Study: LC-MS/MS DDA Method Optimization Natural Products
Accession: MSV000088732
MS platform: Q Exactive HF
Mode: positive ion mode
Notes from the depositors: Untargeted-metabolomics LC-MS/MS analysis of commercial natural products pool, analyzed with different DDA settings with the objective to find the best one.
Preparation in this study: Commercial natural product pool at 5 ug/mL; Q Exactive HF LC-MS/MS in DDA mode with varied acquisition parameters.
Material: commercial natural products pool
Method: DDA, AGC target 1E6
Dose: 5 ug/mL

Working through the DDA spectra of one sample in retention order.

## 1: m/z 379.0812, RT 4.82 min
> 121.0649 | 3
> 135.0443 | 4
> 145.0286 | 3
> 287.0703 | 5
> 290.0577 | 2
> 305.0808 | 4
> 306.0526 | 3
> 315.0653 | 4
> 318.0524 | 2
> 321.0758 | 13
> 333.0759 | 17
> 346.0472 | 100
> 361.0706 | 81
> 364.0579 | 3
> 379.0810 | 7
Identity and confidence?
Composition C21H15O7+; not identified further. Confidence 1.00.
Fragment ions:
379.0810 precursor
361.0706 C21H13O6+ (H2O lost)
333.0759 C20H13O5+ (CH2O2 lost)
321.0758 C19H13O5+ (C2H2O2 lost)
287.0703 C19H11O3+ (C2H4O4 lost)
135.0443 C8H7O2+

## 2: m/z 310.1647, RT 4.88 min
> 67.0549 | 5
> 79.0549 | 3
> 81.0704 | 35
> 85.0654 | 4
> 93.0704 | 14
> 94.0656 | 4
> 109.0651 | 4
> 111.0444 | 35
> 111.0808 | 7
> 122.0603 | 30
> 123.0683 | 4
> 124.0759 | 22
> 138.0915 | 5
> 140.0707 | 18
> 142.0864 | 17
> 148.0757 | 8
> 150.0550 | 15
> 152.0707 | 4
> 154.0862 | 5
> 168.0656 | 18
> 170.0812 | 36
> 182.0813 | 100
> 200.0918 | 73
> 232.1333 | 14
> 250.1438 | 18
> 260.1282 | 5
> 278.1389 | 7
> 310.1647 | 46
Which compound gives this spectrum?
Composition C16H24NO5+; not identified further. Likely class: Carboxylic acids and derivatives. Confidence 1.00.
Fragment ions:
310.1647 precursor
278.1389 C15H20NO4+ (CH4O lost)
260.1282 C15H18NO3+ (CH6O2 lost)
250.1438 C14H20NO3+ (C2H4O2 lost)
232.1333 C14H18NO2+ (C2H6O3 lost)
200.0918 C9H14NO4+ (C7H10O lost)
182.0813 C9H12NO3+ (C7H12O2 lost)
170.0812 C8H12NO3+ (C8H12O2 lost)
168.0656 C8H10NO3+ (C8H14O2 lost)
154.0862 C8H12NO2+ (C8H12O3 lost)
150.0550 C8H8NO2+ (C8H16O3 lost)
148.0757 C9H10NO+ (C7H14O4 lost)
142.0864 C7H12NO2+ (C9H12O3 lost)
140.0707 C7H10NO2+ (C9H14O3 lost)
138.0915 C8H12NO+ (C8H12O4 lost)
124.0759 C7H10NO+ (C9H14O4 lost)
122.0603 C7H8NO+ (C9H16O4 lost)
111.0808 C7H11O+ (C9H13NO4 lost)
111.0444 C6H7O2+ (C10H17NO3 lost)
94.0656 C6H8N+
93.0704 C7H9+
81.0704 C6H9+
67.0549 C5H7+

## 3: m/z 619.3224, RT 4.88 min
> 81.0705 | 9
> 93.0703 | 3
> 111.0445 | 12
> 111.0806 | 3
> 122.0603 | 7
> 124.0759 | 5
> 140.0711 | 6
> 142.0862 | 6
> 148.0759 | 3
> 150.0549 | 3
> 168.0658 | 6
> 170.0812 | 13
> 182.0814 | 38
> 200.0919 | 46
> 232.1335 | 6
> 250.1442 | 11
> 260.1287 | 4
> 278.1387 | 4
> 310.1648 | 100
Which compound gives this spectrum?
Composition C32H47N2O10+; not identified further. Likely class: Carboxylic acids and derivatives. Confidence 0.97.
Fragment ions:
310.1648 C16H24NO5+
278.1387 C15H20NO4+
250.1442 C14H20NO3+
232.1335 C14H18NO2+
200.0919 C9H14NO4+
182.0814 C9H12NO3+
170.0812 C8H12NO3+
168.0658 C8H10NO3+
142.0862 C7H12NO2+
140.0711 C7H10NO2+
124.0759 C7H10NO+
122.0603 C7H8NO+
111.0445 C6H7O2+
81.0705 C6H9+

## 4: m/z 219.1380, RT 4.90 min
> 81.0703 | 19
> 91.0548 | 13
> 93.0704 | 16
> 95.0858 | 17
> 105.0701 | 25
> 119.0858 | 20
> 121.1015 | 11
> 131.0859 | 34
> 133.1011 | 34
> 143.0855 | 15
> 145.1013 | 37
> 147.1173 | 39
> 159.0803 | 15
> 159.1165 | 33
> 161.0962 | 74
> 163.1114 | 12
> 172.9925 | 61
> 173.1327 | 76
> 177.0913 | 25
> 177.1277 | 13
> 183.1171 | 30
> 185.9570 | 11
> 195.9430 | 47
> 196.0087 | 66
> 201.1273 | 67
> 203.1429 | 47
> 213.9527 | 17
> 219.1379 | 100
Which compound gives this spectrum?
Composition C14H19O2+; not identified further. Confidence 1.00.
Fragment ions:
219.1379 precursor
201.1273 C14H17O+ (H2O lost)
183.1171 C14H15+ (2 H2O lost)
177.1277 C12H17O+ (C2H2O lost)
177.0913 C11H13O2+ (C3H6 lost)
173.1327 C13H17+ (CH2O2 lost)
163.1114 C11H15O+ (C3H4O lost)
161.0962 C11H13O+ (C3H6O lost)
159.1165 C12H15+ (C2H4O2 lost)
159.0803 C11H11O+ (C3H8O lost)
147.1173 C11H15+ (C3H4O2 lost)
145.1013 C11H13+ (C3H6O2 lost)
143.0855 C11H11+ (C3H8O2 lost)
133.1011 C10H13+ (C4H6O2 lost)
131.0859 C10H11+ (C4H8O2 lost)
121.1015 C9H13+ (C5H6O2 lost)
119.0858 C9H11+ (C5H8O2 lost)
105.0701 C8H9+ (C6H10O2 lost)
95.0858 C7H11+ (C7H8O2 lost)
93.0704 C7H9+ (C7H10O2 lost)
91.0548 C7H7+ (C7H12O2 lost)
81.0703 C6H9+ (C8H10O2 lost)

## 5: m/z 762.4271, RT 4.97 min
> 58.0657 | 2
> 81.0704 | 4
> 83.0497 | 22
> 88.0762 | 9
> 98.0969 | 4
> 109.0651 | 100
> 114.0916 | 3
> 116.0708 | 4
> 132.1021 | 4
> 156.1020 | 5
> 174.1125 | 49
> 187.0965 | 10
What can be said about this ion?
Composition C37H64NO15+; not identified further. Confidence 0.99.
Fragment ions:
187.0965 C9H15O4+
174.1125 C8H16NO3+
156.1020 C8H14NO2+
132.1021 C6H14NO2+
116.0708 C5H10NO2+
109.0651 C7H9O+
98.0969 C6H12N+
88.0762 C4H10NO+
83.0497 C5H7O+

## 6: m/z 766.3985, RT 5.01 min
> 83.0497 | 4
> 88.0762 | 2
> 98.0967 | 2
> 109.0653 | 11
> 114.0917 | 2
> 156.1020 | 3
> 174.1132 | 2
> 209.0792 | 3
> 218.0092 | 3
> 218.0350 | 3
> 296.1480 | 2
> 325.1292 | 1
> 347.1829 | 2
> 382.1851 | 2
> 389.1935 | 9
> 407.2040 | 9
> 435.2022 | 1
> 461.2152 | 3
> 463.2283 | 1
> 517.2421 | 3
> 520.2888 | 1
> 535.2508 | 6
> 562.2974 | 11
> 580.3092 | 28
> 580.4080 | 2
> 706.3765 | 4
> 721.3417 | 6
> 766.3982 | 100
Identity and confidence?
Ion C37H61NNaO14+, likely [M+Na]+ of C37H61NO14; structure open. Confidence 0.97.
Ranked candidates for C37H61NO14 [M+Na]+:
Leucomycin A9, COC1C(O)CC(=O)OC(C)CC=CC=CC(O)C(C)CC(CC=O)C1OC1OC(C)C(OC2CC(C)(O)C(OC(C)=O)C(C)O2)C(N(C)C)C1O 44%
COC1C(O)CC(=O)OC(C)CC=CC=CC(O)C(C)CC(CC=O)C1OC1OC(C)C(OC2CC(C)(OC(C)=O)C(O)C(C)O2)C(N(C)C)C1O 6%
COC1C(O)CC(=O)OC(C)CC=CC=CC(O)C(C)CC(C(C)=O)C1OC1OC(C)C(OC2CC(C)(O)C(OC(C)=O)C(C)O2)C(N(C)C)C1O (in silico) 3%
not listed 47%
Fragment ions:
766.3982 precursor
721.3417 C35H54NaO14+ (C2H7N lost)
706.3765 C35H57NNaO12+ (C2H4O2 lost)
580.3092 C28H47NNaO10+ (C9H14O4 lost)
535.2508 C26H40NaO10+
520.2888 C26H43NNaO8+
517.2421 C26H38NaO9+
461.2152 C23H34NaO8+
435.2022 C23H31O8+
407.2040 C20H32NaO7+
389.1935 C20H30NaO6+
382.1851 C17H29NNaO7+
347.1829 C18H28NaO5+
325.1292 C16H21O7+
296.1480 C13H23NNaO5+
209.0792 C9H14NaO4+
174.1132 C8H16NO3+
156.1020 C8H14NO2+
114.0917 C6H12NO+
109.0653 C7H9O+
98.0967 C6H12N+
88.0762 C4H10NO+
83.0497 C5H7O+

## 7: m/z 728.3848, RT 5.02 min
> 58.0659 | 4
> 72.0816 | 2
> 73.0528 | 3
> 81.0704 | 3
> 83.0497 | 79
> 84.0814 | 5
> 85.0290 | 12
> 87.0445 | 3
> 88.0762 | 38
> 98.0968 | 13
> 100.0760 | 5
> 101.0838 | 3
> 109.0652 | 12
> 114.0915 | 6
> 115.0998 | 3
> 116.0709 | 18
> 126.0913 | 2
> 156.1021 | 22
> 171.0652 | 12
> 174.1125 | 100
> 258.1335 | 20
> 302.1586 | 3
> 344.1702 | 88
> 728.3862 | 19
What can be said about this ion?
Composition C36H58NO14+; not identified further. Likely class: Organooxygen compounds. Confidence 0.99.
Fragment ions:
728.3862 precursor
344.1702 C16H26NO7+
258.1335 C12H20NO5+
174.1125 C8H16NO3+
171.0652 C8H11O4+
156.1021 C8H14NO2+
116.0709 C5H10NO2+
114.0915 C6H12NO+
109.0652 C7H9O+
100.0760 C5H10NO+
98.0968 C6H12N+
88.0762 C4H10NO+
85.0290 C4H5O2+
84.0814 C5H10N+
83.0497 C5H7O+

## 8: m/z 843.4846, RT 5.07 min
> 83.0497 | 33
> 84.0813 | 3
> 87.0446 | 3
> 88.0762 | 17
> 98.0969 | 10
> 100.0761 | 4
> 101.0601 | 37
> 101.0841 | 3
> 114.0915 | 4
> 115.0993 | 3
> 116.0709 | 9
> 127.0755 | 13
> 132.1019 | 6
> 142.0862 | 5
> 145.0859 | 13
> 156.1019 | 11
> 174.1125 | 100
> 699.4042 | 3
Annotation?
Composition C42H71N2O15+; not identified further. Likely class: Organooxygen compounds. Confidence 0.98.
Fragment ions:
174.1125 C8H16NO3+
156.1019 C8H14NO2+
145.0859 C7H13O3+
142.0862 C7H12NO2+
132.1019 C6H14NO2+
127.0755 C7H11O2+
116.0709 C5H10NO2+
101.0601 C5H9O2+
98.0969 C6H12N+
88.0762 C4H10NO+
83.0497 C5H7O+

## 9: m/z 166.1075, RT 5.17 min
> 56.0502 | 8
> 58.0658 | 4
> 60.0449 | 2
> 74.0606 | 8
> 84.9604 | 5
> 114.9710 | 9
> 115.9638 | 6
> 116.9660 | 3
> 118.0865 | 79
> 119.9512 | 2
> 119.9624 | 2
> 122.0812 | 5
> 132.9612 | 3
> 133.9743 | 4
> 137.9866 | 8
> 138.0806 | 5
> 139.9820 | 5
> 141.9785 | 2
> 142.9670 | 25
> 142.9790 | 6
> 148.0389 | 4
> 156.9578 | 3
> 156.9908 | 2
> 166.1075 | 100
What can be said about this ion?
Composition C6H16NO4+; not identified further. Confidence 1.00.
Ranked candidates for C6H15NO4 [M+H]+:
2-hydroxy-N,N-bis(2-hydroxyethyl)ethanamine oxide, [O-][N+](CCO)(CCO)CCO 27%
not listed 73%
Fragment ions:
166.1075 precursor
122.0812 C4H12NO3+ (C2H4O lost)
118.0865 C5H12NO2+ (CH4O2 lost)
74.0606 C3H8NO+ (C3H8O3 lost)
58.0658 C3H8N+ (C3H8O4 lost)
56.0502 C3H6N+ (C3H10O4 lost)

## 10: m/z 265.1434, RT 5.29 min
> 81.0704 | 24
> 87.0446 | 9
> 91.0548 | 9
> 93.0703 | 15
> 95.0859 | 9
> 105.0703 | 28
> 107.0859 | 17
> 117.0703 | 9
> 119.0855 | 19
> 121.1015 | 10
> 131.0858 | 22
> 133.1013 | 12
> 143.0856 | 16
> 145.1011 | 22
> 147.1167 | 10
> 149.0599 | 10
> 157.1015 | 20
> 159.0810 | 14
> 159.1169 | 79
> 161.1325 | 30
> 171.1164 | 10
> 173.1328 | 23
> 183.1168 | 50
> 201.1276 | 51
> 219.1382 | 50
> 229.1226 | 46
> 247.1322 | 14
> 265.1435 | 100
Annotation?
Ion C15H21O4+, likely [M+H]+ of C15H20O4; structure open. Likely class: Prenol lipids. Confidence 0.94.
Ranked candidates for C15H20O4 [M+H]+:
Burrodin, C=C1C(=O)OC2CC(C)C3C(O)CC(=O)C3(C)CC12 24%
C=C1CCC2C(C)=CCC3C(OC(=O)C3(O)CO)C12 5%
not listed 71%
Fragment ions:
265.1435 precursor
247.1322 C15H19O3+ (H2O lost)
229.1226 C15H17O2+ (2 H2O lost)
219.1382 C14H19O2+ (CH2O2 lost)
201.1276 C14H17O+ (CH2O2 + H2O lost)
183.1168 C14H15+ (CH6O4 lost)
173.1328 C13H17+ (C2H4O4 lost)
171.1164 C13H15+ (C2H6O4 lost)
161.1325 C12H17+ (C3H4O4 lost)
159.1169 C12H15+ (C3H6O4 lost)
159.0810 C11H11O+ (C4H10O3 lost)
157.1015 C12H13+ (C3H8O4 lost)
149.0599 C9H9O2+ (C6H12O2 lost)
147.1167 C11H15+ (C4H6O4 lost)
145.1011 C11H13+ (C4H8O4 lost)
143.0856 C11H11+ (C4H10O4 lost)
133.1013 C10H13+ (C5H8O4 lost)
131.0858 C10H11+ (C5H10O4 lost)
121.1015 C9H13+ (C6H8O4 lost)
119.0855 C9H11+ (C6H10O4 lost)
117.0703 C9H9+ (C6H12O4 lost)
107.0859 C8H11+ (C7H10O4 lost)
105.0703 C8H9+ (C7H12O4 lost)
95.0859 C7H11+ (C8H10O4 lost)
93.0703 C7H9+ (C8H12O4 lost)
91.0548 C7H7+ (C8H14O4 lost)
87.0446 C4H7O2+ (C11H14O2 lost)
81.0704 C6H9+ (C9H12O4 lost)

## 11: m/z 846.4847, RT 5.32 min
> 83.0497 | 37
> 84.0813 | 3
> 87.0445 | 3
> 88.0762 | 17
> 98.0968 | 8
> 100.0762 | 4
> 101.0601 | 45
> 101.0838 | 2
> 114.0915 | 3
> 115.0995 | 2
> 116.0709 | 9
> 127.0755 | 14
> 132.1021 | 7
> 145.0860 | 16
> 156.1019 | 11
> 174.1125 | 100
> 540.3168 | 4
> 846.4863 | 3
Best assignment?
Composition C42H72NO16+; not identified further. Likely class: Organooxygen compounds. Confidence 1.00.
Fragment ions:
846.4863 precursor
540.3168 C28H46NO9+
174.1125 C8H16NO3+
156.1019 C8H14NO2+
145.0860 C7H13O3+
132.1021 C6H14NO2+
127.0755 C7H11O2+
116.0709 C5H10NO2+
101.0601 C5H9O2+
98.0968 C6H12N+
88.0762 C4H10NO+
83.0497 C5H7O+

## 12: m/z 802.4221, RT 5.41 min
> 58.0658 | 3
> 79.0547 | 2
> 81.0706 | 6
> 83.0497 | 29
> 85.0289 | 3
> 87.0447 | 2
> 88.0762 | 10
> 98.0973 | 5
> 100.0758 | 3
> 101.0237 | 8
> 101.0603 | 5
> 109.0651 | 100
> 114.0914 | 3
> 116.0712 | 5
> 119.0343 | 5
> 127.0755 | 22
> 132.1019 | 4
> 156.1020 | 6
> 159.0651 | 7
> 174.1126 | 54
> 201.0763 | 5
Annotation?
Composition C39H64NO16+; not identified further. Likely class: Carboxylic acids and derivatives. Confidence 0.99.
Fragment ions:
201.0763 C9H13O5+
174.1126 C8H16NO3+
159.0651 C7H11O4+
156.1020 C8H14NO2+
127.0755 C7H11O2+
119.0343 C4H7O4+
116.0712 C5H10NO2+
109.0651 C7H9O+
101.0603 C5H9O2+
101.0237 C4H5O3+
98.0973 C6H12N+
88.0762 C4H10NO+
83.0497 C5H7O+
81.0706 C6H9+

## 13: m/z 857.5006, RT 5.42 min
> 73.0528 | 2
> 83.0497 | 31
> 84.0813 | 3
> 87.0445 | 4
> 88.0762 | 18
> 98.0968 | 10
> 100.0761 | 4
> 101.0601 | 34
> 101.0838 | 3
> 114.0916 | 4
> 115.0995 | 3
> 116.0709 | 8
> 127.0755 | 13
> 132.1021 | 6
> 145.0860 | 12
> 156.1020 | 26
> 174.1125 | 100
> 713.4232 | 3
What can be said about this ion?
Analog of Spiramycin (COC1C(O)CC(=O)OC(C)CC=CC=CC(OC2CCC(N(C)C)C(C)O2)C(C)CC(CC=O)C1OC1OC(C)C(OC2CC(C)(O)C(O)C(C)O2)C(N(C)C)C1O); mass difference +13.9793, +O -H2. 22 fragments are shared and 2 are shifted. That gives C43H72N2O15 ([M+H]+). Suggests CH2 oxidized to a carbonyl.
Fragment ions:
713.4232 C36H61N2O12+ (C7H12O3 lost)
174.1125 C8H16NO3+
156.1020 C8H14NO2+
145.0860 C7H13O3+
132.1021 C6H14NO2+
127.0755 C7H11O2+
116.0709 C5H10NO2+
114.0916 C6H12NO+
101.0601 C5H9O2+
100.0761 C5H10NO+
98.0968 C6H12N+
88.0762 C4H10NO+
87.0445 C4H7O2+
84.0813 C5H10N+
83.0497 C5H7O+

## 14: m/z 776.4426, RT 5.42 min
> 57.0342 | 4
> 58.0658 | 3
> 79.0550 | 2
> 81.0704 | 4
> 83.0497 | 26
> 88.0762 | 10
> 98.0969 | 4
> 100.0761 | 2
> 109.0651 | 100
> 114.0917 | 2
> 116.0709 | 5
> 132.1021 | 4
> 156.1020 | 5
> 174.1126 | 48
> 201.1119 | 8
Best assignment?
Composition C38H66NO15+; not identified further. Confidence 0.99.
Fragment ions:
201.1119 C10H17O4+
174.1126 C8H16NO3+
156.1020 C8H14NO2+
132.1021 C6H14NO2+
116.0709 C5H10NO2+
109.0651 C7H9O+
98.0969 C6H12N+
88.0762 C4H10NO+
83.0497 C5H7O+
81.0704 C6H9+

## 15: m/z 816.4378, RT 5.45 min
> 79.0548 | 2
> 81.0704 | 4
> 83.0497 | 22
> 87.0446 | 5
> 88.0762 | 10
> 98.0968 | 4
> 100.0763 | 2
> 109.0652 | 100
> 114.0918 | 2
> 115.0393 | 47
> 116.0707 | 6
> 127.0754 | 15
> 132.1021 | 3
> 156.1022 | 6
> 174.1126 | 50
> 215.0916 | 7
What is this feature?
Composition C40H66NO16+; not identified further. Confidence 0.99.
Fragment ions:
215.0916 C10H15O5+
174.1126 C8H16NO3+
156.1022 C8H14NO2+
127.0754 C7H11O2+
116.0707 C5H10NO2+
115.0393 C5H7O3+
109.0652 C7H9O+
98.0968 C6H12N+
88.0762 C4H10NO+
87.0446 C4H7O2+
83.0497 C5H7O+

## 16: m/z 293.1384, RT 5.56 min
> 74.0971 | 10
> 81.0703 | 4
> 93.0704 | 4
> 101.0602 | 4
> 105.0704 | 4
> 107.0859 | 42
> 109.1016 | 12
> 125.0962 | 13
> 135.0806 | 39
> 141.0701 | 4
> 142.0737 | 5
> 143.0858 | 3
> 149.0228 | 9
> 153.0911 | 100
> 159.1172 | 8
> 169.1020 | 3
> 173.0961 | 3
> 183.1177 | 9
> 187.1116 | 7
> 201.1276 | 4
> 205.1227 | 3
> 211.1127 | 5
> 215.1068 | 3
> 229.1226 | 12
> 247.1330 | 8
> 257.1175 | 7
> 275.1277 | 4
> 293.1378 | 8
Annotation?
Ion C16H21O5+, likely [M+H]+ of C16H20O5; structure open. Confidence 0.89.
Fragment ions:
293.1378 precursor
257.1175 C16H17O3+ (2 H2O lost)
247.1330 C15H19O3+ (CH2O2 lost)
229.1226 C15H17O2+ (CH2O2 + H2O lost)
211.1127 C15H15O+ (CH6O4 lost)
187.1116 C13H15O+ (C3H6O4 lost)
183.1177 C14H15+ (C2H6O5 lost)
159.1172 C12H15+ (C4H6O5 lost)
153.0911 C9H13O2+ (C7H8O3 lost)
149.0228 C8H5O3+ (C8H16O2 lost)
141.0701 C11H9+ (C5H12O5 lost)
135.0806 C9H11O+ (C7H10O4 lost)
125.0962 C8H13O+ (C8H8O4 lost)
109.1016 C8H13+ (C8H8O5 lost)
107.0859 C8H11+ (C8H10O5 lost)
105.0704 C8H9+ (C8H12O5 lost)
93.0704 C7H9+

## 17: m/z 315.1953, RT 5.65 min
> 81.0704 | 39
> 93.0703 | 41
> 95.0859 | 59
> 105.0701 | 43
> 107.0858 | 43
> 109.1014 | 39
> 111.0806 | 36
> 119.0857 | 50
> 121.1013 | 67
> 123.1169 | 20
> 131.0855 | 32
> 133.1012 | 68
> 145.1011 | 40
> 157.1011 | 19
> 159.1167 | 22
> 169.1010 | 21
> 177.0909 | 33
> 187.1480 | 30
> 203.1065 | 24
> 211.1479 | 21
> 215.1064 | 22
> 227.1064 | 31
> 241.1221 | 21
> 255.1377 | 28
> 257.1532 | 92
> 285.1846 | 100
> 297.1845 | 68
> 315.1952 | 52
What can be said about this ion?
Composition C20H27O3+; not identified further. Likely class: Prenol lipids. Confidence 1.00.
Fragment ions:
315.1952 precursor
297.1845 C20H25O2+ (H2O lost)
285.1846 C19H25O2+ (CH2O lost)
257.1532 C17H21O2+ (C3H6O lost)
255.1377 C17H19O2+ (C3H8O lost)
241.1221 C16H17O2+ (C4H10O lost)
227.1064 C15H15O2+ (C5H12O lost)
215.1064 C14H15O2+ (C6H12O lost)
211.1479 C16H19+ (C4H8O3 lost)
203.1065 C13H15O2+ (C7H12O lost)
187.1480 C14H19+ (C6H8O3 lost)
177.0909 C11H13O2+ (C9H14O lost)
169.1010 C13H13+ (C7H14O3 lost)
159.1167 C12H15+ (C8H12O3 lost)
157.1011 C12H13+ (C8H14O3 lost)
145.1011 C11H13+ (C9H14O3 lost)
133.1012 C10H13+ (C10H14O3 lost)
131.0855 C10H11+ (C10H16O3 lost)
123.1169 C9H15+ (C11H12O3 lost)
121.1013 C9H13+ (C11H14O3 lost)
119.0857 C9H11+ (C11H16O3 lost)
111.0806 C7H11O+
109.1014 C8H13+
107.0858 C8H11+
105.0701 C8H9+
95.0859 C7H11+
93.0703 C7H9+
81.0704 C6H9+

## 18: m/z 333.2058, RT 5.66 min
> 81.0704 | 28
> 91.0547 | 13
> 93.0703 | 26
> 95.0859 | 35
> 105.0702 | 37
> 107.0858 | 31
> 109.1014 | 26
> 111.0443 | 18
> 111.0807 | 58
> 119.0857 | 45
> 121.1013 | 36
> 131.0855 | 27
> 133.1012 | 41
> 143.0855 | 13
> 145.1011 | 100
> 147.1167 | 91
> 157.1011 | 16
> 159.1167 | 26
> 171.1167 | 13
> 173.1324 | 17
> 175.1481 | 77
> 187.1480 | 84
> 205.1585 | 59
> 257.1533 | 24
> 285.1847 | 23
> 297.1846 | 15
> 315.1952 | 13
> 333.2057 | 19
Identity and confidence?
Composition C20H29O4+; not identified further. Confidence 1.00.
Fragment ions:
333.2057 precursor
315.1952 C20H27O3+ (H2O lost)
297.1846 C20H25O2+ (2 H2O lost)
285.1847 C19H25O2+ (CH4O2 lost)
257.1533 C17H21O2+ (C3H8O2 lost)
205.1585 C14H21O+ (C6H8O3 lost)
187.1480 C14H19+ (C6H10O4 lost)
175.1481 C13H19+ (C7H10O4 lost)
173.1324 C13H17+ (C7H12O4 lost)
171.1167 C13H15+ (C7H14O4 lost)
159.1167 C12H15+ (C8H14O4 lost)
157.1011 C12H13+ (C8H16O4 lost)
147.1167 C11H15+ (C9H14O4 lost)
145.1011 C11H13+ (C9H16O4 lost)
143.0855 C11H11+ (C9H18O4 lost)
133.1012 C10H13+
131.0855 C10H11+
121.1013 C9H13+
119.0857 C9H11+
111.0807 C7H11O+
111.0443 C6H7O2+
109.1014 C8H13+
107.0858 C8H11+
105.0702 C8H9+
95.0859 C7H11+
93.0703 C7H9+
91.0547 C7H7+
81.0704 C6H9+

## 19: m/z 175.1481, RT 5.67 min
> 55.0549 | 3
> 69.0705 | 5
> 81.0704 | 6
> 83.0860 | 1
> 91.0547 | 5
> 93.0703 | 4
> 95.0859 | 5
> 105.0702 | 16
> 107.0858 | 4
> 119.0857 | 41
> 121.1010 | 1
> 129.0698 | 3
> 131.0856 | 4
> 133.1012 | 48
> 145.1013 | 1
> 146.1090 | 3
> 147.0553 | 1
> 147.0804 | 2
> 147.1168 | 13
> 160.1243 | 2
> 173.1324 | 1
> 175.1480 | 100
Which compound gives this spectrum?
Composition C13H19+; not identified further. Confidence 1.00.
Fragment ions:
175.1480 precursor
147.1168 C11H15+ (C2H4 lost)
133.1012 C10H13+ (C3H6 lost)
131.0856 C10H11+ (C3H8 lost)
119.0857 C9H11+ (C4H8 lost)
107.0858 C8H11+ (C5H8 lost)
105.0702 C8H9+ (C5H10 lost)
95.0859 C7H11+ (C6H8 lost)
93.0703 C7H9+ (C6H10 lost)
91.0547 C7H7+ (C6H12 lost)
81.0704 C6H9+ (C7H10 lost)
69.0705 C5H9+ (C8H10 lost)
55.0549 C4H7+ (C9H12 lost)

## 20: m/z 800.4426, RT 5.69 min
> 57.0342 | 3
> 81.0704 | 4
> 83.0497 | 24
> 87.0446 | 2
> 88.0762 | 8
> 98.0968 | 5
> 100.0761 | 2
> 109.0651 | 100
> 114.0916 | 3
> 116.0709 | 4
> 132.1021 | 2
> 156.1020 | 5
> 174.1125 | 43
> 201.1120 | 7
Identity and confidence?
Composition C40H66NO15+; not identified further. Likely class: Carboxylic acids and derivatives. Confidence 1.00.
Fragment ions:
201.1120 C10H17O4+
174.1125 C8H16NO3+
156.1020 C8H14NO2+
116.0709 C5H10NO2+
109.0651 C7H9O+
98.0968 C6H12N+
88.0762 C4H10NO+
83.0497 C5H7O+

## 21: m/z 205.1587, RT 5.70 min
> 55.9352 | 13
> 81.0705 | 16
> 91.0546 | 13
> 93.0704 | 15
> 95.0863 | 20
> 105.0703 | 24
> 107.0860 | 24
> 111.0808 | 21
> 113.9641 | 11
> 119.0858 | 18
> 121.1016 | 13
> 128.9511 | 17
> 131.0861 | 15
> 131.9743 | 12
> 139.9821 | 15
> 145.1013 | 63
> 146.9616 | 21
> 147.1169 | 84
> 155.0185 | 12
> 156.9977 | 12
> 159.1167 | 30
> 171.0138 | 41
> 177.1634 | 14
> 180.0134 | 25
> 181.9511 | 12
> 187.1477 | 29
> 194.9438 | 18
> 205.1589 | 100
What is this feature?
Composition C14H21O+; not identified further. Confidence 0.99.
Ranked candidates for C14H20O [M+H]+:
CC(=O)C=CC=C1C2CCC(C2)C1(C)C 15%
C=C1C=CCC2(C)CCC(CC(C)=O)C12 (in silico) 3%
not listed 82%
Fragment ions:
205.1589 precursor
187.1477 C14H19+ (H2O lost)
177.1634 C13H21+ (CO lost)
159.1167 C12H15+ (C2H6O lost)
147.1169 C11H15+ (C3H6O lost)
145.1013 C11H13+ (C3H8O lost)
131.0861 C10H11+ (C4H10O lost)
121.1016 C9H13+ (C5H8O lost)
119.0858 C9H11+ (C5H10O lost)
111.0808 C7H11O+ (C7H10 lost)
107.0860 C8H11+ (C6H10O lost)
105.0703 C8H9+ (C6H12O lost)
95.0863 C7H11+ (C7H10O lost)
93.0704 C7H9+ (C7H12O lost)
91.0546 C7H7+ (C7H14O lost)
81.0705 C6H9+ (C8H12O lost)

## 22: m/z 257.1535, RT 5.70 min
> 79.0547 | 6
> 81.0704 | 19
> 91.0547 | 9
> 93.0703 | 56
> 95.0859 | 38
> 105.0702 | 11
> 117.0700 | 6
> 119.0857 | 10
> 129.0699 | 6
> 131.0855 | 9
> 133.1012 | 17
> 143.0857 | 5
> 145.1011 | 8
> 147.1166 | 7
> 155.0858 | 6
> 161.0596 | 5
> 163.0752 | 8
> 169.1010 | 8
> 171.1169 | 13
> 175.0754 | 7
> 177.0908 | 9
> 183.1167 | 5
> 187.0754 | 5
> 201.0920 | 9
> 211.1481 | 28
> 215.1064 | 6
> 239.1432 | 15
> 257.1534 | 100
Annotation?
Composition C17H21O2+; not identified further. Confidence 0.99.
Fragment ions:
257.1534 precursor
239.1432 C17H19O+ (H2O lost)
215.1064 C14H15O2+ (C3H6 lost)
211.1481 C16H19+ (CH2O2 lost)
201.0920 C13H13O2+ (C4H8 lost)
187.0754 C12H11O2+ (C5H10 lost)
183.1167 C14H15+ (C3H6O2 lost)
177.0908 C11H13O2+ (C6H8 lost)
175.0754 C11H11O2+ (C6H10 lost)
171.1169 C13H15+ (C4H6O2 lost)
169.1010 C13H13+ (C4H8O2 lost)
163.0752 C10H11O2+ (C7H10 lost)
161.0596 C10H9O2+ (C7H12 lost)
155.0858 C12H11+ (C5H10O2 lost)
147.1166 C11H15+ (C6H6O2 lost)
145.1011 C11H13+ (C6H8O2 lost)
143.0857 C11H11+ (C6H10O2 lost)
133.1012 C10H13+ (C7H8O2 lost)
131.0855 C10H11+ (C7H10O2 lost)
129.0699 C10H9+ (C7H12O2 lost)
119.0857 C9H11+ (C8H10O2 lost)
117.0700 C9H9+ (C8H12O2 lost)
105.0702 C8H9+ (C9H12O2 lost)
95.0859 C7H11+ (C10H10O2 lost)
93.0703 C7H9+ (C10H12O2 lost)
91.0547 C7H7+ (C10H14O2 lost)
81.0704 C6H9+ (C11H12O2 lost)
79.0547 C6H7+ (C11H14O2 lost)
